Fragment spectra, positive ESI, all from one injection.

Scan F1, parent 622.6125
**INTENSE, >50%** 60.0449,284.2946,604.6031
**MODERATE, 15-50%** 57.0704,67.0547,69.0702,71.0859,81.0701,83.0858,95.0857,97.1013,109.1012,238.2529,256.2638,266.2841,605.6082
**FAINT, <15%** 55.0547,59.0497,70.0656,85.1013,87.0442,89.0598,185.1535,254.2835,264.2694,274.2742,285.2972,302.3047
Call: The ion is C40H80NO3+. (p = 1.00). Elutes at 5.7 min.
Peaks:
  604.6031 C40H78NO2+ (loss of H2O)
  302.3047 C18H40NO2+
  284.2946 C18H38NO+
  274.2742 C16H36NO2+
  266.2841 C18H36N+
  264.2694 C18H34N+
  256.2638 C16H34NO+
  254.2835 C17H36N+
  238.2529 C16H32N+
  185.1535 C11H21O2+
  109.1012 C8H13+
  97.1013 C7H13+
  95.0857 C7H11+
  87.0442 C4H7O2+
  85.1013 C6H13+
  83.0858 C6H11+
  81.0701 C6H9+
  71.0859 C5H11+
  70.0656 C4H8N+
  69.0702 C5H9+
  67.0547 C5H7+
  60.0449 C2H6NO+
  59.0497 C3H7O+
  57.0704 C4H9+
  55.0547 C4H7+

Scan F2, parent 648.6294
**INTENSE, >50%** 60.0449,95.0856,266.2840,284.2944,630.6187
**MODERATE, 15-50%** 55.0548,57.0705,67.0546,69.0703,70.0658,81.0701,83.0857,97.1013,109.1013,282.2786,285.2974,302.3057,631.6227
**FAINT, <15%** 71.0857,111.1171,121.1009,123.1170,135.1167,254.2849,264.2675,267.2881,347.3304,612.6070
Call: The ion is C42H82NO3+. Likely class: Sphingolipids. (p = 0.98). Elutes at 5.7 min.
Peaks:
  630.6187 C42H80NO2+ (loss of H2O)
  612.6070 C42H78NO+ (loss of 2 H2O)
  347.3304 C24H43O+
  302.3057 C18H40NO2+
  284.2944 C18H38NO+
  282.2786 C18H36NO+
  266.2840 C18H36N+
  264.2675 C18H34N+
  254.2849 C17H36N+
  135.1167 C10H15+
  123.1170 C9H15+
  121.1009 C9H13+
  111.1171 C8H15+
  109.1013 C8H13+
  97.1013 C7H13+
  95.0856 C7H11+
  83.0857 C6H11+
  81.0701 C6H9+
  71.0857 C5H11+
  70.0658 C4H8N+
  69.0703 C5H9+
  67.0546 C5H7+
  60.0449 C2H6NO+
  57.0705 C4H9+
  55.0548 C4H7+

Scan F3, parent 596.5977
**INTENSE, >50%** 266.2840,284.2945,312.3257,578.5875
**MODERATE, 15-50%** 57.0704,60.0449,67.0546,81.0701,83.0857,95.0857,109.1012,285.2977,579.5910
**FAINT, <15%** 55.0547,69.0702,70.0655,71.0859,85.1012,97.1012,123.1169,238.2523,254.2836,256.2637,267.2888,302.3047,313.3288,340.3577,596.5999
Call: C38H78NO3+; most likely C38H77NO3 as [M+H]+. No structure assigned. (p = 0.99). Elutes at 5.8 min.
Peaks:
  596.5999 C38H78NO3+ precursor
  578.5875 C38H76NO2+ (loss of H2O)
  340.3577 C22H46NO+
  312.3257 C20H42NO+
  302.3047 C18H40NO2+
  284.2945 C18H38NO+
  266.2840 C18H36N+
  256.2637 C16H34NO+
  254.2836 C17H36N+
  238.2523 C16H32N+
  123.1169 C9H15+
  109.1012 C8H13+
  97.1012 C7H13+
  95.0857 C7H11+
  85.1012 C6H13+
  83.0857 C6H11+
  81.0701 C6H9+
  71.0859 C5H11+
  70.0655 C4H8N+
  69.0702 C5H9+
  67.0546 C5H7+
  60.0449 C2H6NO+
  57.0704 C4H9+
  55.0547 C4H7+

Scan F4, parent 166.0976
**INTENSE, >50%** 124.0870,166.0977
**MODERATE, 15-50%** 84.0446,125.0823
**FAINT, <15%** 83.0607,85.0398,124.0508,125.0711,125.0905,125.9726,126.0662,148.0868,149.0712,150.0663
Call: The ion is C8H12N3O+. (p = 0.99). Elutes at 5.8 min.
Peaks:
  166.0977 C8H12N3O+ precursor
  149.0712 C8H9N2O+ (loss of NH3)
  148.0868 C8H10N3+ (loss of H2O)
  126.0662 C5H8N3O+ (loss of C3H4)
  125.0711 C6H9N2O+ (loss of C2H3N)
  124.0870 C6H10N3+ (loss of C2H2O)
  124.0508 C5H6N3O+ (loss of C3H6)
  85.0398 C3H5N2O+ (loss of C5H7N)
  84.0446 C4H6NO+ (loss of C4H6N2)
  83.0607 C4H7N2+ (loss of C4H5NO)

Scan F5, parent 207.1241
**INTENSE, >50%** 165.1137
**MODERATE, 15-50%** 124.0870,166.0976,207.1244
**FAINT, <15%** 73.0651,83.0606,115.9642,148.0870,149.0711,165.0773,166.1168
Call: C10H15N4O+; most likely C10H14N4O as [M+H]+. No structure assigned. (p = 0.79). Elutes at 5.8 min.
Peaks:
  207.1244 C10H15N4O+ precursor
  166.0976 C8H12N3O+ (loss of C2H3N)
  165.1137 C8H13N4+ (loss of C2H2O)
  149.0711 C8H9N2O+ (loss of C2H6N2)
  148.0870 C8H10N3+ (loss of C2H5NO)
  124.0870 C6H10N3+ (loss of C4H5NO)
  83.0606 C4H7N2+ (loss of C6H8N2O)
  73.0651 C4H9O+ (loss of C6H6N4)

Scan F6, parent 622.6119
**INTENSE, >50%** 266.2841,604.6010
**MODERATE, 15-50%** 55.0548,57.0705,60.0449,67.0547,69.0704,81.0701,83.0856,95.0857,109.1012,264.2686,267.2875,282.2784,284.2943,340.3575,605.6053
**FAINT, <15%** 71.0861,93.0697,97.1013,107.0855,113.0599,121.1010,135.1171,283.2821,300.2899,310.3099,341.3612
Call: The ion is C40H80NO3+. (p = 0.99). Elutes at 5.9 min.
Peaks:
  604.6010 C40H78NO2+ (loss of H2O)
  340.3575 C22H46NO+
  310.3099 C20H40NO+
  300.2899 C18H38NO2+
  284.2943 C18H38NO+
  282.2784 C18H36NO+
  266.2841 C18H36N+
  264.2686 C18H34N+
  135.1171 C10H15+
  121.1010 C9H13+
  113.0599 C6H9O2+
  109.1012 C8H13+
  107.0855 C8H11+
  97.1013 C7H13+
  95.0857 C7H11+
  93.0697 C7H9+
  83.0856 C6H11+
  81.0701 C6H9+
  71.0861 C5H11+
  69.0704 C5H9+
  67.0547 C5H7+
  60.0449 C2H6NO+
  57.0705 C4H9+
  55.0548 C4H7+

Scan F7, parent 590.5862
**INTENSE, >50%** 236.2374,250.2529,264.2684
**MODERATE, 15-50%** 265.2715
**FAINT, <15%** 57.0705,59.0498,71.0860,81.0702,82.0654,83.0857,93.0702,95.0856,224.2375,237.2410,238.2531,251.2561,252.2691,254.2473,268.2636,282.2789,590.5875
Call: Level 3: Cer 39:1;O2 | C39H77NO3 | [M+H-H2O]+. Elutes at 5.9 min.
Peaks:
  590.5875 C39H76NO2+ precursor
  282.2789 C18H36NO+
  268.2636 C17H34NO+
  264.2684 C18H34N+
  254.2473 C16H32NO+
  252.2691 C17H34N+
  250.2529 C17H32N+
  238.2531 C16H32N+
  236.2374 C16H30N+
  224.2375 C15H30N+
  95.0856 C7H11+
  82.0654 C5H8N+
  81.0702 C6H9+
  71.0860 C5H11+
  59.0498 C3H7O+

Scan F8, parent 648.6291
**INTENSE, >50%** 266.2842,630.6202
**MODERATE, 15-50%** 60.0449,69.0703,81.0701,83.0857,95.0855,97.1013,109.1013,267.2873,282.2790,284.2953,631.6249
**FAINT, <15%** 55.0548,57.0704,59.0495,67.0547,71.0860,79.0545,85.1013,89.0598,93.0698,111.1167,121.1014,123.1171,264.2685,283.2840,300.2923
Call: The ion is C42H82NO3+. (p = 0.98). Elutes at 5.9 min.
Peaks:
  630.6202 C42H80NO2+ (loss of H2O)
  284.2953 C18H38NO+
  282.2790 C18H36NO+
  266.2842 C18H36N+
  264.2685 C18H34N+
  123.1171 C9H15+
  121.1014 C9H13+
  109.1013 C8H13+
  97.1013 C7H13+
  95.0855 C7H11+
  83.0857 C6H11+
  81.0701 C6H9+
  79.0545 C6H7+
  69.0703 C5H9+
  67.0547 C5H7+
  60.0449 C2H6NO+
  59.0495 C3H7O+
  57.0704 C4H9+
  55.0548 C4H7+

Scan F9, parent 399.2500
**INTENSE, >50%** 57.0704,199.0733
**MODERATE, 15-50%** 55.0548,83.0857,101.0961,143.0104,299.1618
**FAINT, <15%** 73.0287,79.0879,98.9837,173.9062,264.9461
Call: [M+H]+ of C18H39O7P: Tri(butoxyethyl)phosphate, CCCCOCCOP(=O)(OCCOCCCC)OCCOCCCC. (p = 0.97). Elutes at 6.0 min.
Peaks:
  299.1618 C12H28O6P+ (loss of C6H12O)
  199.0733 C6H16O5P+
  143.0104 C2H8O5P+
  101.0961 C6H13O+
  98.9837 H4O4P+
  83.0857 C6H11+
  73.0287 C3H5O2+
  57.0704 C4H9+
  55.0548 C4H7+
Possible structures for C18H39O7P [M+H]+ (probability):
  97% Tri(butoxyethyl)phosphate, CCCCOCCOP(=O)(OCCOCCCC)OCCOCCCC
  3% not listed

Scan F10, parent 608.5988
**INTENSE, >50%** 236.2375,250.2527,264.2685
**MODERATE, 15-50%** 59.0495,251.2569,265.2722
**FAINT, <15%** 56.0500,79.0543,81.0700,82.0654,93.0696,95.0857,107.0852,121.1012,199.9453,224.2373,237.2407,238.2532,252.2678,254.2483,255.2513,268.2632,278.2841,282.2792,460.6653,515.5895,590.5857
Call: Lipid: Cer 39:1;O2 (C39H77NO3, [M+H]+). Elutes at 6.0 min.
Peaks:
  590.5857 C39H76NO2+ (loss of H2O)
  282.2792 C18H36NO+
  268.2632 C17H34NO+
  264.2685 C18H34N+
  254.2483 C16H32NO+
  252.2678 C17H34N+
  250.2527 C17H32N+
  238.2532 C16H32N+
  236.2375 C16H30N+
  224.2373 C15H30N+
  107.0852 C8H11+
  93.0696 C7H9+
  82.0654 C5H8N+
  81.0700 C6H9+
  59.0495 C3H7O+

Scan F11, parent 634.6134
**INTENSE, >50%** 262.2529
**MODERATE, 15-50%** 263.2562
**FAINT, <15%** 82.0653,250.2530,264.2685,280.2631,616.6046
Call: C41H80NO3+; most likely C41H79NO3 as [M+H]+. No structure assigned. (p = 0.99). Elutes at 6.0 min.
Peaks:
  280.2631 C18H34NO+
  264.2685 C18H34N+
  262.2529 C18H32N+
  250.2530 C17H32N+
  82.0653 C5H8N+

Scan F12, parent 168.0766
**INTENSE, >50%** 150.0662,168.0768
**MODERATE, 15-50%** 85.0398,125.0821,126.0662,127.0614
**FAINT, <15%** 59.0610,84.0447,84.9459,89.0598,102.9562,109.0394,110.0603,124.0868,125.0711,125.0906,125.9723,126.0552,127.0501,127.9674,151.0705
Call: C7H10N3O2+; most likely C7H9N3O2 as [M+H]+. No structure assigned. (p = 0.94). Elutes at 6.1 min.
Peaks:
  168.0768 C7H10N3O2+ precursor
  150.0662 C7H8N3O+ (loss of H2O)
  127.0501 C5H7N2O2+ (loss of C2H3N)
  126.0662 C5H8N3O+ (loss of C2H2O)
  126.0552 C6H8NO2+ (loss of CH2N2)
  125.0711 C6H9N2O+ (loss of HNCO)
  124.0868 C6H10N3+ (loss of CO2)
  110.0603 C6H8NO+ (loss of CH2N2O)
  85.0398 C3H5N2O+ (loss of C4H5NO)
  84.0447 C4H6NO+ (loss of C3H4N2O)
  59.0610 C2H7N2+ (loss of C5H3NO2)
Possible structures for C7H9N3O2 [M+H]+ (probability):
  6% N-(6-methoxypyrimidin-4-yl)acetamide, COc1cc(NC(C)=O)ncn1
  4% CC(=O)c1c(N)nc(C)[nH]c1=O (in silico)
  3% N-(2-methyl-6-oxo-1H-pyrimidin-4-yl)acetamide, CC(=O)Nc1cc(=O)[nH]c(C)n1 (in silico)
  87% not listed

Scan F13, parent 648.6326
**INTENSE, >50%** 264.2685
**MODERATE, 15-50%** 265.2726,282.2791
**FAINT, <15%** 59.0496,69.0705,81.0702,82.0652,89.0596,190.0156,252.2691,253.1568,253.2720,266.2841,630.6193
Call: Head-group and chain ions give ceramide: Cer 18:1;O2/24:1, C42H81NO3, [M+H]+. Elutes at 6.3 min.
Peaks:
  630.6193 C42H80NO2+ (loss of H2O)
  282.2791 C18H36NO+
  266.2841 C18H36N+
  264.2685 C18H34N+
  69.0705 C5H9+
  59.0496 C3H7O+

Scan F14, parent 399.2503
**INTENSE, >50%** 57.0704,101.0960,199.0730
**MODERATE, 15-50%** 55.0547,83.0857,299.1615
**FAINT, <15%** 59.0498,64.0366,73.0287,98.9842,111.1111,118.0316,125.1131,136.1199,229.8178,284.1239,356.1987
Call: [M+H]+ of C18H39O7P: Tri(butoxyethyl)phosphate, CCCCOCCOP(=O)(OCCOCCCC)OCCOCCCC. (p = 0.95). Elutes at 6.3 min.
Peaks:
  299.1615 C12H28O6P+ (loss of C6H12O)
  199.0730 C6H16O5P+
  101.0960 C6H13O+
  98.9842 H4O4P+
  83.0857 C6H11+
  73.0287 C3H5O2+
  59.0498 C3H7O+
  57.0704 C4H9+
  55.0547 C4H7+
Possible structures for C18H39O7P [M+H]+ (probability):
  95% Tri(butoxyethyl)phosphate, CCCCOCCOP(=O)(OCCOCCCC)OCCOCCCC
  5% not listed

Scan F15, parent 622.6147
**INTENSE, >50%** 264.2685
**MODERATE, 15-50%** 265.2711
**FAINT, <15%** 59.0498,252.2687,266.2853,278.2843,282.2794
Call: Fragments are those of a ceramide. Mass fits Cer 18:1;O2/22:0, C40H79NO3, as [M+H]+. Double-bond positions are not determined. Elutes at 6.5 min.
Peaks:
  282.2794 C18H36NO+
  278.2843 C19H36N+
  264.2685 C18H34N+
  252.2687 C17H34N+

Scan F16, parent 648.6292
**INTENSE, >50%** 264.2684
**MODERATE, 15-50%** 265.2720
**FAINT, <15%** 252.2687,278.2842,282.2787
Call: Fragments are those of a ceramide. Mass fits Cer 18:1;O2/24:1, C42H81NO3, as [M+H]+. Elutes at 6.5 min.
Peaks:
  282.2787 C18H36NO+
  264.2684 C18H34N+
  252.2687 C17H34N+

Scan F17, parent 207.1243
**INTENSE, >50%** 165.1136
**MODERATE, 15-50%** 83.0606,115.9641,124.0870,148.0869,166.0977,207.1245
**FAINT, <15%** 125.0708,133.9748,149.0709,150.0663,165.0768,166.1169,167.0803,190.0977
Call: C10H15N4O+; most likely C10H14N4O as [M+H]+. No structure assigned. (p = 0.78). Elutes at 6.5 min.
Peaks:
  207.1245 C10H15N4O+ precursor
  190.0977 C10H12N3O+ (loss of NH3)
  166.0977 C8H12N3O+ (loss of C2H3N)
  165.1136 C8H13N4+ (loss of C2H2O)
  150.0663 C7H8N3O+ (loss of C3H7N)
  149.0709 C8H9N2O+ (loss of C2H6N2)
  148.0869 C8H10N3+ (loss of C2H5NO)
  124.0870 C6H10N3+ (loss of C4H5NO)
  83.0606 C4H7N2+ (loss of C6H8N2O)

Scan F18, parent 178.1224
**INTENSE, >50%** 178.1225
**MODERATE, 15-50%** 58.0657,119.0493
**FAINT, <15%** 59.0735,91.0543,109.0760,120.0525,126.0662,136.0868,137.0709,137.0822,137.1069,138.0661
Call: The ion is C11H16NO+. (p = 1.00). Elutes at 6.6 min.
Peaks:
  178.1225 C11H16NO+ precursor
  119.0493 C8H7O+ (loss of C3H9N)
  91.0543 C7H7+ (loss of C4H9NO)
  58.0657 C3H8N+ (loss of C8H8O)
Possible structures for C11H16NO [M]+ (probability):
  8% (2-formylphenyl)methyl-trimethylazanium, C[N+](C)(C)Cc1ccccc1C=O
  5% (3-formylphenyl)methyl-trimethylazanium, C[N+](C)(C)Cc1cccc(C=O)c1
  87% not listed

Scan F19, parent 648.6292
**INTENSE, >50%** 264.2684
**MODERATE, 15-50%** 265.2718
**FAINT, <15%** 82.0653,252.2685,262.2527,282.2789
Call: Lipid: Cer 18:1;O2/24:1 (C42H81NO3, [M+H]+). Elutes at 6.7 min.
Peaks:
  282.2789 C18H36NO+
  264.2684 C18H34N+
  252.2685 C17H34N+

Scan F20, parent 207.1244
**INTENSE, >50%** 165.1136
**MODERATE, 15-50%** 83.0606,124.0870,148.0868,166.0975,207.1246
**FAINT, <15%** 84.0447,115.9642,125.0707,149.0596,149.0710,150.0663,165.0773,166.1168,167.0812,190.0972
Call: The ion is C10H15N4O+. (p = 0.95). Elutes at 6.7 min.
Peaks:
  207.1246 C10H15N4O+ precursor
  190.0972 C10H12N3O+ (loss of NH3)
  166.0975 C8H12N3O+ (loss of C2H3N)
  165.1136 C8H13N4+ (loss of C2H2O)
  150.0663 C7H8N3O+ (loss of C3H7N)
  149.0710 C8H9N2O+ (loss of C2H6N2)
  148.0868 C8H10N3+ (loss of C2H5NO)
  125.0707 C6H9N2O+ (loss of C4H6N2)
  124.0870 C6H10N3+ (loss of C4H5NO)
  83.0606 C4H7N2+ (loss of C6H8N2O)

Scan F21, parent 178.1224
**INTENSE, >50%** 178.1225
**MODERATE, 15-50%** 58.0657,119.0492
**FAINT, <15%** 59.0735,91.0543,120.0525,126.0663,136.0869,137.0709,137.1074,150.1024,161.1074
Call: The ion is C11H16NO+. (p = 1.00). Elutes at 6.7 min.
Peaks:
  178.1225 C11H16NO+ precursor
  119.0492 C8H7O+ (loss of C3H9N)
  91.0543 C7H7+ (loss of C4H9NO)
  58.0657 C3H8N+ (loss of C8H8O)
Possible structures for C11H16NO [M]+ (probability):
  8% (2-formylphenyl)methyl-trimethylazanium, C[N+](C)(C)Cc1ccccc1C=O
  5% (3-formylphenyl)methyl-trimethylazanium, C[N+](C)(C)Cc1cccc(C=O)c1
  87% not listed

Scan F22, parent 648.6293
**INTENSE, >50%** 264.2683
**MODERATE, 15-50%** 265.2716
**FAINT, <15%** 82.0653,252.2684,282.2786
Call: [M+H]+ of Cer 18:1;O2/24:1, C42H81NO3 (rule-based lipid annotation). Elutes at 6.8 min.
Peaks:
  282.2786 C18H36NO+
  264.2683 C18H34N+
  252.2684 C17H34N+

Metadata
Source: Homo sapiens
MS platform: Q Exactive
Material: feces
Extract: ethanol-water (9:1)
Method: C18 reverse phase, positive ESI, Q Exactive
Time: day 2
